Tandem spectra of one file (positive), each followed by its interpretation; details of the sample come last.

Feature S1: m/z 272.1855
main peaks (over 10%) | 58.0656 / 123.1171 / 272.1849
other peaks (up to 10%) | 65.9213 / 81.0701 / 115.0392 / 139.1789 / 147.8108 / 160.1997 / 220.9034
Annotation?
C14H26NO4+; most likely C14H25NO4 as [M+H]+. No structure assigned. Class: Fatty Acyls. (p = 0.95). Retention time: 2.2 min.
Possible structures for C14H25NO4 [M+H]+ (probability): COC(=O)CCC(=O)OC1CC(C)(C)NC(C)(C)C1 0.25; CC1(C)CC(OC(=O)CCCC(=O)O)CC(C)(C)N1 0.23; CC(CC(=O)OC1CC(C)(C)NC(C)(C)C1)C(=O)O 0.04; not listed 0.48
Peak assignments: m/z 272.1849 precursor; m/z 123.1171 C9H15+; m/z 115.0392 C5H7O3+; m/z 81.0701 C6H9+; m/z 58.0656 C3H8N+

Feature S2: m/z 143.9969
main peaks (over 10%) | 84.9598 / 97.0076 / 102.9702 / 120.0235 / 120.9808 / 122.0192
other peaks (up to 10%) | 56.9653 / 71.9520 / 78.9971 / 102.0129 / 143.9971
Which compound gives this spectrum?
No annotation. Retention time: 2.0 min.

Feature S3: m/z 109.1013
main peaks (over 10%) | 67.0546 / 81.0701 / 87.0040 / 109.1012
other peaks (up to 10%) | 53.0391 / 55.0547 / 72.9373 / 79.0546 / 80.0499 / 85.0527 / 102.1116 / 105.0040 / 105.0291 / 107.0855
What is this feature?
The ion is C8H13+. (p = 1.00). Retention time: 2.6 min.
Peak assignments: m/z 109.1012 precursor; m/z 81.0701 C6H9+; m/z 79.0546 C6H7+; m/z 67.0546 C5H7+; m/z 55.0547 C4H7+; m/z 53.0391 C4H5+

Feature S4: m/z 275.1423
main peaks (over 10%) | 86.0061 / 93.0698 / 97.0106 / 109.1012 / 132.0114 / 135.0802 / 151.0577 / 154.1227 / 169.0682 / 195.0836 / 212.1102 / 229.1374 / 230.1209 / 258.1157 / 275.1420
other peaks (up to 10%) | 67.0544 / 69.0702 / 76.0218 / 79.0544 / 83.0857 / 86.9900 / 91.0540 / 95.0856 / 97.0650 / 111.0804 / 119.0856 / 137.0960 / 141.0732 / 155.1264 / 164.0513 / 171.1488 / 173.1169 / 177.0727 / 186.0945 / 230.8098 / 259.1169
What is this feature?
C12H23N2O3S+; most likely C12H22N2O3S as [M+H]+. No structure assigned. Class: Carboxylic acids and derivatives. (p = 0.81). Retention time: 2.2 min.
Possible structures for C12H22N2O3S [M+H]+ (probability): NC(=O)CCCCCCCC1NC(C(=O)O)CS1 (in silico) 0.13; not listed 0.87
Peak assignments: m/z 275.1420 precursor; m/z 258.1157 C12H20NO3S+; m/z 230.1209 C11H20NO2S+; m/z 229.1374 C11H21N2OS+; m/z 212.1102 C11H18NOS+; m/z 195.0836 C11H15OS+; m/z 186.0945 C9H16NOS+; m/z 177.0727 C11H13S+; m/z 173.1169 C9H17O3+; m/z 171.1488 C9H19N2O+; m/z 169.0682 C9H13OS+; m/z 154.1227 C9H16NO+; m/z 151.0577 C9H11S+; m/z 141.0732 C8H13S+; m/z 137.0960 C9H13O+; m/z 135.0802 C9H11O+; m/z 132.0114 C4H6NO2S+; m/z 109.1012 C8H13+; m/z 97.0650 C6H9O+; m/z 97.0106 C5H5S+; m/z 93.0698 C7H9+; m/z 91.0540 C7H7+; m/z 86.9900 C3H3OS+; m/z 86.0061 C3H4NS+; m/z 76.0218 C2H6NS+; m/z 67.0544 C5H7+

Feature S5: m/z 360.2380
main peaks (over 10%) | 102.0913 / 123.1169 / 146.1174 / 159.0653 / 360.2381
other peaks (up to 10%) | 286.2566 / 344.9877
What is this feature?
C18H34NO6+; most likely C18H33NO6 as [M+H]+. No structure assigned. (p = 0.96). Retention time: 2.4 min.
Possible structures for C18H33NO6 [M+H]+ (probability): COC(=O)CCC(=O)OC1CC(C)(C)N(OCC(C)(C)O)C(C)(C)C1 0.04; CC(C)(O)CON1C(C)(C)CC(OC(=O)CCCC(=O)O)CC1(C)C 0.03; CC1(C)CC(O)CC(C)(C)N1CCOCCOC(=O)CCCC(=O)O (in silico) 0.03; not listed 0.90
Peak assignments: m/z 360.2381 precursor; m/z 159.0653 C7H11O4+; m/z 146.1174 C7H16NO2+; m/z 123.1169 C9H15+; m/z 102.0913 C5H12NO+

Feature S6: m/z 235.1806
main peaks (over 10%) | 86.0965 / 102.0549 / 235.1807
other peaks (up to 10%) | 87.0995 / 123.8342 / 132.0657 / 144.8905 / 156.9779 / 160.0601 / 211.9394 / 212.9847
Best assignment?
C14H23N2O+; most likely C14H22N2O as [M+H]+. No structure assigned. Class: Benzene and substituted derivatives. (p = 0.99). Retention time: 2.3 min.
Peak assignments: m/z 235.1807 precursor; m/z 86.0965 C5H12N+

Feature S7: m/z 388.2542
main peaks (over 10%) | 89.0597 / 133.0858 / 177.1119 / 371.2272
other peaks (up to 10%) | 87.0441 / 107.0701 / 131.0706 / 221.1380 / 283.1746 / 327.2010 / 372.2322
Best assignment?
Octaethylene glycol, OCCOCCOCCOCCOCCOCCOCCOCCO; C16H34O9, [M+NH4]+. No standard was run. Class: Organooxygen compounds. (p = 0.91). Retention time: 2.5 min.
Possible structures for C16H34O9 [M+NH4]+ (probability): Octaethylene glycol, OCCOCCOCCOCCOCCOCCOCCOCCO 0.91; not listed 0.09
Peak assignments: m/z 371.2272 C16H35O9+; m/z 177.1119 C8H17O4+ from *CCOCCOCCOCCO; m/z 133.0858 C6H13O3+ from *CCOCCOCCO; m/z 89.0597 C4H9O2+ from *CCOCCO

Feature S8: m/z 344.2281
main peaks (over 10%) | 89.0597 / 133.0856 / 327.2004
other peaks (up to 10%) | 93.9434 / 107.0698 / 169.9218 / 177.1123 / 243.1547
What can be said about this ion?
heptaethylene glycol, OCCOCCOCCOCCOCCOCCOCCO; C14H30O8, [M+NH4]+. No standard was run. Class: Organooxygen compounds. (p = 0.95). Retention time: 2.2 min.
Possible structures for C14H30O8 [M+NH4]+ (probability): heptaethylene glycol, OCCOCCOCCOCCOCCOCCOCCO 0.95; not listed 0.05
Peak assignments: m/z 327.2004 C14H31O8+; m/z 177.1123 C8H17O4+ from *CCOCCOCCOCCO; m/z 133.0856 C6H13O3+ from *CCOCCOCCO; m/z 89.0597 C4H9O2+ from *CCOCCO

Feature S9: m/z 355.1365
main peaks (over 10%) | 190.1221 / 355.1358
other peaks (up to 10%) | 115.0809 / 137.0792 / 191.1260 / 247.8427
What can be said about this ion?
Unknown. Retention time: 2.3 min.

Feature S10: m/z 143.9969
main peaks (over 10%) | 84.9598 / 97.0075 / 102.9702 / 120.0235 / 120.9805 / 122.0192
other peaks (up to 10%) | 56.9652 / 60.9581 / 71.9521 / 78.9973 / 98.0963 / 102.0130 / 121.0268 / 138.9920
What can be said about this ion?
No confident match or formula. Retention time: 2.5 min.

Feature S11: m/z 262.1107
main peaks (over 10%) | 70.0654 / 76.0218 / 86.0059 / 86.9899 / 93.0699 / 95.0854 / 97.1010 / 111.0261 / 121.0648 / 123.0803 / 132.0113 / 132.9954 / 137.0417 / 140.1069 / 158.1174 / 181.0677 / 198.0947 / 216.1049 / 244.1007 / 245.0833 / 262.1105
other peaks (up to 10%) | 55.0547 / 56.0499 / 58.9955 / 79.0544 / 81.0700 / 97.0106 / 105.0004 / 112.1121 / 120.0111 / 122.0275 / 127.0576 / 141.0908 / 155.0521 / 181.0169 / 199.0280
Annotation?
C11H20NO4S+; most likely C11H19NO4S as [M+H]+. No structure assigned. Class: Carboxylic acids and derivatives. (p = 0.88). Retention time: 2.3 min.
Possible structures for C11H19NO4S [M+H]+ (probability): O=C(O)CCCCCCC1NC(C(=O)O)CS1 (in silico) 0.19; not listed 0.81
Peak assignments: m/z 262.1105 precursor; m/z 245.0833 C11H17O4S+; m/z 244.1007 C11H18NO3S+; m/z 216.1049 C10H18NO2S+; m/z 198.0947 C10H16NOS+; m/z 181.0677 C10H13OS+; m/z 158.1174 C8H16NO2+; m/z 155.0521 C8H11OS+; m/z 141.0908 C8H13O2+; m/z 140.1069 C8H14NO+; m/z 137.0417 C8H9S+; m/z 132.9954 C4H5O3S+; m/z 132.0113 C4H6NO2S+; m/z 127.0576 C7H11S+; m/z 123.0803 C8H11O+; m/z 121.0648 C8H9O+; m/z 111.0261 C6H7S+; m/z 105.0004 C3H5O2S+; m/z 97.1010 C7H13+; m/z 97.0106 C5H5S+; m/z 95.0854 C7H11+; m/z 93.0699 C7H9+; m/z 86.9899 C3H3OS+; m/z 86.0059 C3H4NS+; m/z 81.0700 C6H9+; m/z 79.0544 C6H7+; m/z 76.0218 C2H6NS+; m/z 70.0654 C4H8N+; m/z 58.9955 C2H3S+

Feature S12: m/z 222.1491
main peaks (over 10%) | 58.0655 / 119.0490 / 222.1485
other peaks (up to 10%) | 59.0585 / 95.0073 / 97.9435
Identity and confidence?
The ion is C13H20NO2+. (p = 0.98). Retention time: 2.0 min.
Peak assignments: m/z 222.1485 precursor; m/z 119.0490 C8H7O+; m/z 58.0655 C3H8N+

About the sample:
Source: Homo sapiens
Mass spectrometer: Q Exactive
Preparation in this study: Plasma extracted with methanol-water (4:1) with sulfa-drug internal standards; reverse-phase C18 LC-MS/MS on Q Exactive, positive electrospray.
Method: C18 positive mode Q Exactive
Material: blood plasma
Clinical group: sleep deprivation
Time: Visit2
Sampling clock time: 5:20
Extract: methanol-water (4:1)
Dataset: ONR Primary - Human-Plasma
Repository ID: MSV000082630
